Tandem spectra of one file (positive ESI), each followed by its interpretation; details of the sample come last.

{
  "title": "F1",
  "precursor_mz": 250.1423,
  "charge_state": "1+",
  "data": [[86.096, 24, "C5H12N+ loss of C9H8O3"], [124.075, 20, "C7H10NO+ loss of C7H10O2"], [130.086, 24, "C6H12NO2+ loss of C8H8O"], [158.080, 86, "C7H12NO3+ loss of C7H8"], [176.106, 58, "C11H14NO+ loss of C3H6O2"], [190.121, 28, "C12H16NO+ loss of C2H4O2"], [218.100, 37], [232.096, 24], [232.133, 31, "C14H18NO2+ loss of H2O"], [250.141, 999, "C14H20NO3+ precursor"]]
}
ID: The ion is C14H20NO3+. Confidence 0.99. Retention 60 s.

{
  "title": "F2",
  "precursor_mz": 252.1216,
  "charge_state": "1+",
  "data": [[84.080, 17, "C5H10N+ loss of C8H8O4"], [86.096, 36, "C5H12N+ loss of C8H6O4"], [108.080, 19, "C7H10N+ loss of C6H8O4"], [111.043, 87, "C6H7O2+ loss of C7H11NO2"], [124.075, 160, "C7H10NO+ loss of C6H8O3"], [151.038, 53, "C8H7O3+ loss of C5H11NO"], [178.085, 85, "C10H12NO2+ loss of C3H6O2"], [192.100, 20, "C11H14NO2+ loss of C2H4O2"], [234.111, 80, "C13H16NO3+ loss of H2O"], [252.122, 999, "C13H18NO4+ precursor"]]
}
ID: The ion is C13H18NO4+. Confidence 1.00. Retention 61 s.

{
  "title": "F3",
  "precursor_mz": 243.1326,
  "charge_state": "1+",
  "data": [[84.044, 575, "C4H6NO+ loss of C7H13NO3"], [84.080, 123, "C5H10N+ loss of C6H9NO4"], [86.096, 999, "C5H12N+ loss of C6H7NO4"], [98.096, 180], [100.111, 300, "C6H14N+ loss of C5H5NO4"], [129.065, 143, "C5H9N2O2+ loss of C6H10O2"], [132.101, 481, "C6H14NO2+ loss of C5H5NO2"], [197.127, 677, "C10H17N2O2+ loss of CH2O2"], [225.159, 163], [243.134, 731, "C11H19N2O4+ precursor"]]
}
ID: Level 3: related to the [M+H]+ ion of Pyroglutamylvaline, CC(C)C(NC(=O)C1CCC(=O)N1)C(=O)O, with +CH2 (+14.0157 Da). Formula C11H18N2O4, [M+H]+. Treat the relationship as a lead only. Retention 61 s.

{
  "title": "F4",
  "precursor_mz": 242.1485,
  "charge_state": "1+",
  "data": [[83.060, 911, "C4H7N2+ loss of C7H13NO3"], [86.096, 130, "C5H12N+ loss of C6H8N2O3"], [147.079, 97, "C10H11O+ loss of CH9N3O2"], [194.116, 223], [196.144, 316, "C10H18N3O+ loss of CH2O2"], [206.116, 132], [224.126, 109], [224.163, 429], [225.158, 120], [242.148, 999, "C11H20N3O3+ precursor"]]
}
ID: The ion is C11H20N3O3+. This ion alone may not settle the call. Confidence 0.95. Retention 62 s.

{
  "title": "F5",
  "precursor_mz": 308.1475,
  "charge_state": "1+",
  "data": [[84.080, 70, "C5H10N+"], [111.043, 43, "C6H7O2+ loss of C10H15NO3"], [124.075, 72, "C7H10NO+ loss of C9H12O4"], [129.101, 39], [132.080, 37, "C9H10N+ loss of C7H12O5"], [162.090, 156, "C10H12NO+ loss of C6H10O4"], [175.086, 60], [221.091, 68], [290.140, 46], [308.149, 999, "C16H22NO5+ precursor"]]
}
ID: The ion is C16H22NO5+. Confidence 0.99. Retention 66 s.

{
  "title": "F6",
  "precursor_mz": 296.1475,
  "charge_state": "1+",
  "data": [[84.080, 33, "C5H10N+"], [88.039, 119, "C3H6NO2+"], [120.080, 46, "C8H10N+ loss of C7H12O5"], [121.083, 44], [124.075, 84, "C7H10NO+ loss of C8H12O4"], [178.085, 44, "C10H12NO2+ loss of C5H10O3"], [236.127, 92, "C13H18NO3+ loss of C2H4O2"], [238.106, 65, "C12H16NO4+ loss of C3H6O"], [278.138, 92, "C15H20NO4+ loss of H2O"], [296.147, 999, "C15H22NO5+ precursor"]]
}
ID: The ion is C15H22NO5+. Confidence 0.99. Retention 66 s.

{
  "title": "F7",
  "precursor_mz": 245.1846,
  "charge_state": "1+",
  "data": [[83.085, 45, "C6H11+ loss of C6H14N2O3"], [86.096, 31], [100.111, 927, "C6H14N+ loss of C6H11NO3"], [112.086, 45], [117.138, 70, "C6H17N2+ loss of C6H8O3"], [203.101, 27], [209.163, 207, "C12H21N2O+ loss of 2 H2O"], [210.148, 36], [227.174, 107, "C12H23N2O2+ loss of H2O"], [245.184, 999, "C12H25N2O3+ precursor"]]
}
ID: Likely formula C12H24N2O3 ([M+H]+, ion C12H25N2O3+). Confidence 0.99. Retention 68 s.
Candidates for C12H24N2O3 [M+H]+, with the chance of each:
- 6-(6-aminohexylamino)-6-oxohexanoic acid, NCCCCCCNC(=O)CCCCC(=O)O (in silico), p=0.22
- not listed, p=0.78

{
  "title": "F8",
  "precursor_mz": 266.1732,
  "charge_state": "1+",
  "data": [[83.049, 51, "C5H7O+ loss of C10H17NO2"], [86.096, 47, "C5H12N+ loss of C10H12O3"], [97.064, 37, "C6H9O+ loss of C9H15NO2"], [111.043, 270, "C6H7O2+ loss of C9H17NO"], [124.075, 345, "C7H10NO+ loss of C8H14O2"], [198.111, 37, "C10H16NO3+ loss of C5H8"], [234.111, 59], [248.089, 61], [248.127, 47], [266.173, 999, "C15H24NO3+ precursor"]]
}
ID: The ion is C15H24NO3+. Confidence 0.99. Retention 68 s.

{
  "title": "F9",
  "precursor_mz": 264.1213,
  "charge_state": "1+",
  "data": [[120.080, 65, "C8H10N+ loss of C6H8O4"], [134.080, 33], [144.065, 999, "C6H10NO3+ loss of C8H8O"], [190.070, 139], [218.116, 30], [219.148, 28], [246.111, 95, "C14H16NO3+ loss of H2O"], [264.122, 782, "C14H18NO4+ precursor"]]
}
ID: Likely formula C14H17NO4 ([M+H]+, ion C14H18NO4+). Confidence 0.77. Retention 69 s.
Candidates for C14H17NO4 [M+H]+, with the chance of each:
- 2-morpholin-4-yl-4-oxo-4-phenylbutanoic acid, O=C(CC(C(=O)O)N1CCOCC1)c1ccccc1, p=0.31
- not listed, p=0.69

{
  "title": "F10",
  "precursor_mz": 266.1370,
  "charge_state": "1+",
  "data": [[83.049, 26, "C5H7O+ loss of C9H13NO3"], [86.096, 29, "C5H12N+ loss of C9H8O4"], [111.043, 161, "C6H7O2+ loss of C8H13NO2"], [124.075, 201, "C7H10NO+ loss of C7H10O3"], [129.101, 17], [198.111, 20, "C10H16NO3+ loss of C4H4O"], [234.111, 32, "C13H16NO3+ loss of CH4O"], [248.089, 26], [248.127, 26, "C14H18NO3+ loss of H2O"], [266.137, 999, "C14H20NO4+ precursor"]]
}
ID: The ion is C14H20NO4+. Confidence 0.99. Retention 69 s.

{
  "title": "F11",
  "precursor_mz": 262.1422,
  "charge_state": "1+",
  "data": [[86.096, 22, "C5H12N+ loss of C10H8O3"], [113.034, 15], [120.080, 17, "C8H10N+ loss of C7H10O3"], [172.111, 33, "C12H14N+ loss of C3H6O3"], [188.142, 28, "C13H18N+ loss of C2H2O3"], [198.131, 18], [216.137, 125, "C14H18NO+ loss of CH2O2"], [244.092, 29], [244.132, 20, "C15H18NO2+ loss of H2O"], [262.143, 999, "C15H20NO3+ precursor"]]
}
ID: The ion is C15H20NO3+. Confidence 1.00. Retention 71 s.

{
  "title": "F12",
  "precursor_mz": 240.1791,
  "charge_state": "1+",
  "data": [[89.059, 484, "C4H9O2+ loss of C6H17NO3"], [107.070, 58, "C4H11O3+ loss of C6H15NO2"], [133.085, 295], [151.095, 50, "C6H15O4+ loss of C4H11NO"], [177.111, 70, "C8H17O4+ loss of C2H9NO"], [180.137, 87], [182.153, 148], [195.121, 999, "C8H19O5+ loss of C2H7N"], [222.075, 41], [222.148, 105]]
}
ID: Likely formula C10H22O5 ([M+NH4]+, ion C10H26NO5+). Class: Organooxygen compounds. Confidence 0.92. Retention 71 s.
Candidates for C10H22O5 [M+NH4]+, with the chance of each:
- 3,6,9,12-Tetraoxatetradecan-1-ol, CCOCCOCCOCCOCCO, p=0.25
- not listed, p=0.75

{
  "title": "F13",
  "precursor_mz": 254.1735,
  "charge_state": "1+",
  "data": [[84.080, 24, "C5H10N+ loss of C9H14O3"], [106.998, 22], [120.080, 34, "C8H10N+ loss of C6H14O3"], [123.104, 18], [151.049, 19], [168.137, 54, "C10H18NO+ loss of C4H6O2"], [236.087, 28], [236.126, 24], [236.163, 117, "C14H22NO2+ loss of H2O"], [254.174, 999, "C14H24NO3+ precursor"]]
}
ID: The ion is C14H24NO3+. Confidence 0.97. Retention 75 s.

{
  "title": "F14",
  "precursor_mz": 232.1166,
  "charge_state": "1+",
  "data": [[80.049, 259, "C5H6N+ loss of C5H12O5"], [85.028, 432, "C4H5O2+ loss of C6H13NO3"], [86.096, 281, "C5H12N+ loss of C5H6O5"], [99.043, 999, "C5H7O2+ loss of C5H11NO3"], [102.054, 248, "C4H8NO2+ loss of C6H10O3"], [136.075, 198, "C8H10NO+ loss of C2H8O4"], [143.069, 203, "C7H11O3+ loss of C3H7NO2"], [154.085, 676, "C8H12NO2+ loss of C2H6O3"], [172.096, 652, "C8H14NO3+ loss of C2H4O2"], [214.105, 290, "C10H16NO4+ loss of H2O"]]
}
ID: Likely formula C10H17NO5 ([M+H]+, ion C10H18NO5+). Confidence 0.85. Retention 76 s.

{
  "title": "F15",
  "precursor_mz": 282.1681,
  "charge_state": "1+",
  "data": [[88.075, 42, "C4H10NO+ loss of C11H14O3"], [149.095, 55, "C10H13O+ loss of C5H11NO3"], [151.075, 49, "C9H11O2+ loss of C6H13NO2"], [178.085, 88, "C10H12NO2+ loss of C5H12O2"], [194.116, 63, "C11H16NO2+ loss of C4H8O2"], [224.091, 73, "C11H14NO4+ loss of C4H10"], [236.127, 164, "C13H18NO3+ loss of C2H6O"], [240.121, 42, "C12H18NO4+ loss of C3H6"], [264.158, 46, "C15H22NO3+ loss of H2O"], [282.169, 999, "C15H24NO4+ precursor"]]
}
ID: The ion is C15H24NO4+. Confidence 1.00. Retention 77 s.

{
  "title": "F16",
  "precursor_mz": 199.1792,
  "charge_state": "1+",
  "data": [[86.096, 146, "C5H12N+ loss of C6H11NO"], [110.071, 36], [114.091, 999, "C6H12NO+ loss of C5H11N"], [125.002, 98], [131.117, 699, "C6H15N2O+ loss of C5H8"], [153.054, 39], [158.002, 47], [167.089, 62], [170.091, 72], [199.180, 181, "C11H23N2O+ precursor"]]
}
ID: Likely formula C11H22N2O ([M+H]+, ion C11H23N2O+). Confidence 0.93. Retention 83 s.
Candidates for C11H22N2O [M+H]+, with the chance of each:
- CC(=O)NCCCCNC1CCCC1, p=0.16
- not listed, p=0.84

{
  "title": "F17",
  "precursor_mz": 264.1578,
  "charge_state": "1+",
  "data": [[86.096, 22, "C5H12N+ loss of C10H10O3"], [120.080, 52, "C8H10N+ loss of C7H12O3"], [144.065, 35, "C6H10NO3+ loss of C9H12"], [190.084, 25, "C11H12NO2+ loss of C4H10O"], [190.121, 35, "C12H16NO+ loss of C3H6O2"], [219.147, 20], [228.137, 38, "C15H18NO+ loss of 2 H2O"], [246.110, 47], [246.148, 52, "C15H20NO2+ loss of H2O"], [264.158, 999, "C15H22NO3+ precursor"]]
}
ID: The ion is C15H22NO3+. This ion alone may not settle the call. Confidence 0.95. Retention 89 s.

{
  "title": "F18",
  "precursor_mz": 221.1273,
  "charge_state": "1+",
  "data": [[129.054, 45], [146.083, 84, "C9H10N2+•"], [163.085, 18], [175.085, 54, "C10H11N2O+ loss of C2H6O"], [175.122, 235, "C11H15N2+ loss of CH2O2"], [177.101, 29, "C10H13N2O+ loss of C2H4O"], [188.094, 24], [203.079, 45], [203.117, 595, "C12H15N2O+ loss of H2O"], [221.127, 999, "C12H17N2O2+ precursor"]]
}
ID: Likely formula C12H16N2O2 ([M+H]+, ion C12H17N2O2+). Confidence 0.74. Retention 105 s.

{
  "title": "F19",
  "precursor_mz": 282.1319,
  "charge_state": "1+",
  "data": [[149.095, 81, "C10H13O+ loss of C4H7NO4"], [151.074, 81, "C9H11O2+ loss of C5H9NO3"], [178.085, 135, "C10H12NO2+ loss of C4H8O3"], [182.153, 66, "C11H20NO+ loss of C3O4"], [191.105, 59, "C12H15O2+ loss of C2H5NO3"], [194.116, 105, "C11H16NO2+ loss of C3H4O3"], [224.090, 137, "C11H14NO4+ loss of C3H6O"], [236.127, 302, "C13H18NO3+ loss of CH2O2"], [264.161, 55], [282.133, 999, "C14H20NO5+ precursor"]]
}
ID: Likely formula C14H19NO5 ([M+H]+, ion C14H20NO5+). Class: Carboxylic acids and derivatives. Confidence 0.93. Retention 107 s.
Candidates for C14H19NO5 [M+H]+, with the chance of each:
- CC(=O)C=CC=C(C)C1CNC(C(=O)O)C1CC(=O)O (in silico), p=0.22
- not listed, p=0.78

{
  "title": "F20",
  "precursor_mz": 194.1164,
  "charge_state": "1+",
  "data": [[86.096, 101, "C5H12N+ loss of C6H4O2"], [107.048, 33, "C7H7O+ loss of C4H9NO"], [124.050, 34], [134.095, 43, "C9H12N+ loss of C2H4O2"], [135.043, 257, "C8H7O2+ loss of C3H9N"], [144.101, 37, "C7H14NO2+ loss of C4H2"], [148.111, 276, "C10H14N+ loss of CH2O2"], [162.090, 172, "C10H12NO+ loss of CH4O"], [176.106, 78, "C11H14NO+ loss of H2O"], [194.116, 999, "C11H16NO2+ precursor"]]
}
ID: The ion is C11H16NO2+. Confidence 1.00. Retention 111 s.

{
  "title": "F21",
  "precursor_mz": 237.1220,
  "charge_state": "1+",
  "data": [[86.096, 122, "C5H12N+ loss of C7H5NO3"], [120.080, 356, "C8H10N+ loss of C4H7NO3"], [166.085, 426, "C9H12NO2+ loss of C3H5NO"], [172.941, 170], [190.952, 168], [191.117, 108, "C11H15N2O+ loss of CH2O2"], [205.096, 205, "C11H13N2O2+ loss of CH4O"], [219.112, 218, "C12H15N2O2+ loss of H2O"], [219.147, 127], [237.122, 999, "C12H17N2O3+ precursor"]]
}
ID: The ion is C12H17N2O3+. Confidence 1.00. Retention 111 s.

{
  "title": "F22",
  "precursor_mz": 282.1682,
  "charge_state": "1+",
  "data": [[84.080, 29, "C5H10N+ loss of C10H14O4"], [86.096, 35, "C5H12N+ loss of C10H12O4"], [120.080, 29, "C8H10N+ loss of C7H14O4"], [178.085, 32, "C10H12NO2+ loss of C5H12O2"], [182.153, 104, "C11H20NO+ loss of C4H4O3"], [224.091, 30, "C11H14NO4+ loss of C4H10"], [236.126, 54, "C13H18NO3+ loss of C2H6O"], [264.119, 29], [264.159, 37], [282.169, 999, "C15H24NO4+ precursor"]]
}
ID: The ion is C15H24NO4+. Confidence 0.98. Retention 113 s.

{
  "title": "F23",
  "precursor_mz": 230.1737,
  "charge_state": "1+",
  "data": [[86.096, 35], [167.069, 42], [180.137, 53, "C11H18NO+ loss of CH6O2"], [195.064, 21], [198.147, 999, "C11H20NO2+ loss of CH4O"], [213.074, 75], [230.174, 263, "C12H24NO3+ precursor"]]
}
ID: The ion is C12H24NO3+. Confidence 0.99. Retention 113 s.

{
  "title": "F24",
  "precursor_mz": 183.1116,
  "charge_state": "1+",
  "data": [[87.026, 48], [113.963, 152], [124.075, 734, "C7H10NO+ loss of C2H5NO"], [127.057, 70], [131.973, 84], [141.101, 999, "C7H13N2O+ loss of C2H2O"], [141.958, 29], [159.968, 45], [165.101, 163, "C9H13N2O+ loss of H2O"], [183.110, 367, "C9H15N2O2+ precursor"]]
}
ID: The ion is C9H15N2O2+. Confidence 0.99. Retention 114 s.

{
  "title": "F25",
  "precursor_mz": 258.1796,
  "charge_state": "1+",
  "data": [[86.096, 48, "C5H12N+ loss of C7H12N2O3"], [96.080, 113, "C6H10N+ loss of C6H14N2O3"], [100.075, 56, "C5H10NO+ loss of C7H14N2O2"], [114.091, 999, "C6H12NO+ loss of C6H12N2O2"], [128.070, 153, "C6H10NO2+ loss of C6H14N2O"], [131.117, 85, "C6H15N2O+ loss of C6H9NO2"], [206.116, 80], [224.127, 120], [241.153, 365, "C12H21N2O3+ loss of NH3"], [258.178, 136, "C12H24N3O3+ precursor"]]
}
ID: Likely formula C12H23N3O3 ([M+H]+, ion C12H24N3O3+). Class: Fatty Acyls. Confidence 0.97. Retention 118 s.
Candidates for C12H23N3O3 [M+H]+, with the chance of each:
- NC(=O)CCCCCNC(=O)CCCCC(N)=O (in silico), p=0.18
- not listed, p=0.82

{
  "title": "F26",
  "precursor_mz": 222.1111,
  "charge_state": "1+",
  "data": [[91.054, 301, "C7H7+ loss of C5H9NO3"], [130.085, 102, "C6H12NO2+ loss of C6H4O"], [143.072, 42], [147.067, 106, "C9H9NO+•"], [148.075, 41, "C9H10NO+ loss of C3H6O2"], [161.082, 83], [176.106, 580, "C11H14NO+ loss of CH2O2"], [190.085, 45, "C11H12NO2+ loss of CH4O"], [204.101, 857, "C12H14NO2+ loss of H2O"], [222.111, 999, "C12H16NO3+ precursor"]]
}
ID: Likely formula C12H15NO3 ([M+H]+, ion C12H16NO3+). Confidence 0.90. Retention 119 s.

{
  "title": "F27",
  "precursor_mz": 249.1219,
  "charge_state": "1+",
  "data": [[86.096, 39, "C5H12N+ loss of C8H5NO3"], [110.071, 24], [120.080, 18, "C8H10N+ loss of C5H7NO3"], [161.079, 24], [188.092, 24], [189.102, 20], [203.117, 48, "C12H15N2O+ loss of CH2O2"], [231.111, 266, "C13H15N2O2+ loss of H2O"], [231.146, 21], [249.122, 999, "C13H17N2O3+ precursor"]]
}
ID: The ion is C13H17N2O3+. Confidence 1.00. Retention 120 s.

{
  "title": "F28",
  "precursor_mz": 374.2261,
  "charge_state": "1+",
  "data": [[86.096, 177, "C5H12N+"], [115.038, 208, "C5H7O3+"], [129.101, 45, "C6H13N2O+"], [140.070, 217, "C7H10NO2+"], [154.085, 49, "C8H12NO2+"], [172.096, 999, "C8H14NO3+"], [186.111, 66, "C9H16NO3+ loss of C8H16N2O3"], [199.179, 76, "C11H23N2O+ loss of C6H9NO5"], [342.201, 57, "C16H28N3O5+ loss of CH4O"], [374.228, 853, "C17H32N3O6+ precursor"]]
}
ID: Likely formula C17H31N3O6 ([M+H]+, ion C17H32N3O6+). Class: Carboxylic acids and derivatives. Confidence 0.97. Retention 121 s.
Candidates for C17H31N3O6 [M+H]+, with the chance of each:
- COC(=O)CCC(=O)NCCCCNCCCNC(=O)CCC(=O)OC (in silico), p=0.21
- not listed, p=0.79

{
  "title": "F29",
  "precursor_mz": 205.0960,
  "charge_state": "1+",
  "data": [[118.064, 87, "C8H8N+ loss of C3H5NO2"], [132.080, 40, "C9H10N+ loss of C2H3NO2"], [144.080, 119, "C10H10N+ loss of CH3NO2"], [146.059, 707, "C9H8NO+ loss of C2H5NO"], [159.091, 74, "C10H11N2+ loss of CH2O2"], [170.059, 36, "C11H8NO+ loss of H2O + NH3"], [188.069, 999, "C11H10NO2+ loss of NH3"], [205.095, 135, "C11H13N2O2+ precursor"]]
}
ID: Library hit: Tryptophan; C11H12N2O2; [M+H]+; NC(Cc1c[nH]c2ccccc12)C(=O)O. Ambiguous: O=C(O)CNCc1c[nH]c2ccccc12 fits too. Belongs to Organoheterocyclic compounds / Indoles and derivatives. Retention 122 s.

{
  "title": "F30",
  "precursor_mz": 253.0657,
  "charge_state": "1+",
  "data": [[78.967, 161, "CH3S2+ loss of C7H14N2O3"], [88.021, 110, "C3H6NS+ loss of C5H11NO3S"], [134.026, 999, "C4H8NO2S+ loss of C4H9NOS"], [136.024, 483, "C4H10NS2+ loss of C4H7NO3"], [137.045, 132, "C5H13S2+ loss of C3H4N2O3"], [150.987, 123, "C4H7O2S2+ loss of C4H10N2O"], [182.029, 712, "C5H12NO2S2+ loss of C3H5NO"], [206.029, 155, "C7H12NO2S2+ loss of CH5NO"], [235.108, 150], [253.063, 181, "C8H17N2O3S2+ precursor"]]
}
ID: Likely formula C8H16N2O3S2 ([M+H]+, ion C8H17N2O3S2+). Class: Carboxylic acids and derivatives. Confidence 0.98. Retention 122 s.

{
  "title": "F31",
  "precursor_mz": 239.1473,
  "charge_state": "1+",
  "data": [[89.059, 999, "C4H9O2+ loss of C6H14O4"], [107.069, 27], [133.085, 391, "C6H13O3+ loss of C4H10O3"], [143.072, 70], [151.095, 35], [177.111, 36], [222.057, 195], [239.144, 89]]
}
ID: The ion is C10H23O6+. Class: Organooxygen compounds. May be an in-source fragment. Confidence 1.00. Retention 123 s.

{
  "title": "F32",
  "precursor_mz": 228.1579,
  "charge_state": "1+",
  "data": [[119.085, 148, "C9H11+ loss of C3H11NO3"], [133.100, 122, "C10H13+ loss of C2H9NO3"], [136.111, 261, "C9H14N+ loss of C3H8O3"], [154.122, 220, "C9H16NO+ loss of C3H6O2"], [156.101, 53, "C8H14NO2+ loss of C4H8O"], [163.939, 68], [168.101, 90, "C9H14NO2+ loss of C3H8O"], [181.949, 57], [210.147, 205, "C12H20NO2+ loss of H2O"], [228.157, 999, "C12H22NO3+ precursor"]]
}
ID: Likely formula C12H21NO3 ([M+H]+, ion C12H22NO3+). Confidence 0.92. Retention 123 s.

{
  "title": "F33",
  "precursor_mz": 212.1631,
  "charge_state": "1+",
  "data": [[84.080, 135, "C5H10N+ loss of C7H12O2"], [120.080, 15], [138.127, 110, "C9H16N+ loss of C3H6O2"], [152.069, 31], [153.073, 41], [166.085, 20], [166.122, 16, "C10H16NO+ loss of C2H6O"], [194.080, 19], [194.153, 28, "C12H20NO+ loss of H2O"], [212.163, 999, "C12H22NO2+ precursor"]]
}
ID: The ion is C12H22NO2+. Confidence 1.00. Retention 123 s.

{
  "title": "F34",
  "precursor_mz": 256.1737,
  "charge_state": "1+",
  "data": [[89.059, 999, "C4H9O2+ (*CCOCCO)"], [107.070, 29], [133.085, 674, "C6H13O3+ (*CCOCCOCCO)"], [151.095, 61, "C6H15O4+ (*OCCOCCOCCO)"], [177.111, 95, "C8H17O4+ (*CCOCCOCCOCCO)"], [195.121, 49, "C8H19O5+ (*OCCOCCOCCOCCO)"], [238.179, 21], [239.147, 715, "C10H23O6+ loss of NH3"]]
}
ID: C10H22O6, seen as [M+NH4]+; assigned to pentaethylene glycol, OCCOCCOCCOCCOCCO. Class: Organooxygen compounds. Confidence 0.91. Retention 124 s.
Candidates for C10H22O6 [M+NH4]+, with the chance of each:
- pentaethylene glycol, OCCOCCOCCOCCOCCO, p=0.91
- not listed, p=0.09

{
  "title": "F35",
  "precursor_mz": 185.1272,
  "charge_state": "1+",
  "data": [[84.080, 51, "C5H10N+ loss of C4H7NO2"], [84.959, 108], [102.969, 31], [125.059, 82, "C7H9O2+ loss of C2H8N2"], [126.090, 999, "C7H12NO+ loss of C2H5NO"], [139.074, 24], [143.117, 587, "C7H15N2O+ loss of C2H2O"], [143.996, 35], [167.117, 162, "C9H15N2O+ loss of H2O"], [185.127, 522, "C9H17N2O2+ precursor"]]
}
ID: The ion is C9H17N2O2+. Confidence 1.00. Retention 125 s.

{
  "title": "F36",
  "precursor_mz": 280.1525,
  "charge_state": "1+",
  "data": [[86.096, 61, "C5H12N+ loss of C10H10O4"], [97.064, 90, "C6H9O+ loss of C9H13NO3"], [98.059, 41, "C5H8NO+ loss of C10H14O3"], [124.075, 175, "C7H10NO+ loss of C8H12O3"], [125.059, 47, "C7H9O2+ loss of C8H13NO2"], [129.101, 30], [248.090, 35], [262.106, 80], [262.147, 28], [280.153, 999, "C15H22NO4+ precursor"]]
}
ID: The ion is C15H22NO4+. Confidence 0.99. Retention 126 s.

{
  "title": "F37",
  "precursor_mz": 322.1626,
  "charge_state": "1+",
  "data": [[84.080, 22, "C5H10N+"], [86.096, 54, "C5H12N+"], [111.043, 90, "C6H7O2+"], [120.080, 97, "C8H10N+"], [124.075, 61, "C7H10NO+ loss of C10H14O4"], [162.090, 146, "C10H12NO+ loss of C7H12O4"], [219.147, 39], [223.107, 29], [249.085, 22], [322.163, 999, "C17H24NO5+ precursor"]]
}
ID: The ion is C17H24NO5+. Confidence 0.97. Retention 128 s.

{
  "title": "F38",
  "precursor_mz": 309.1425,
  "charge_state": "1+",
  "data": [[84.080, 105, "C5H10N+"], [86.096, 224, "C5H12N+"], [116.070, 115, "C5H10NO2+ loss of C10H11NO3"], [120.080, 913, "C8H10N+ loss of C7H11NO5"], [123.079, 101], [129.101, 141, "C6H13N2O+ loss of C9H8O4"], [162.075, 399, "C6H12NO4+ loss of C9H9NO"], [291.096, 164], [291.132, 270, "C15H19N2O4+ loss of H2O"], [309.144, 999, "C15H21N2O5+ precursor"]]
}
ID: Likely formula C15H20N2O5 ([M+H]+, ion C15H21N2O5+). Class: Carboxylic acids and derivatives. Confidence 0.97. Retention 133 s.

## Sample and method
Source given for the study: environmental samples
Acquired on: Q Exactive
Preparation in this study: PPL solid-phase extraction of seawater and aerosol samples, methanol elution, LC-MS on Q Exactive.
Time: bloom 3
Material: seawater dissolved organic matter
Extract: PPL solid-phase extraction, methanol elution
Data set: IIN - MART2018 Sea Spray Aerosol
Keywords: Aerosol, DOM, Sea Spray Aerosol, Non-targted metabolomics
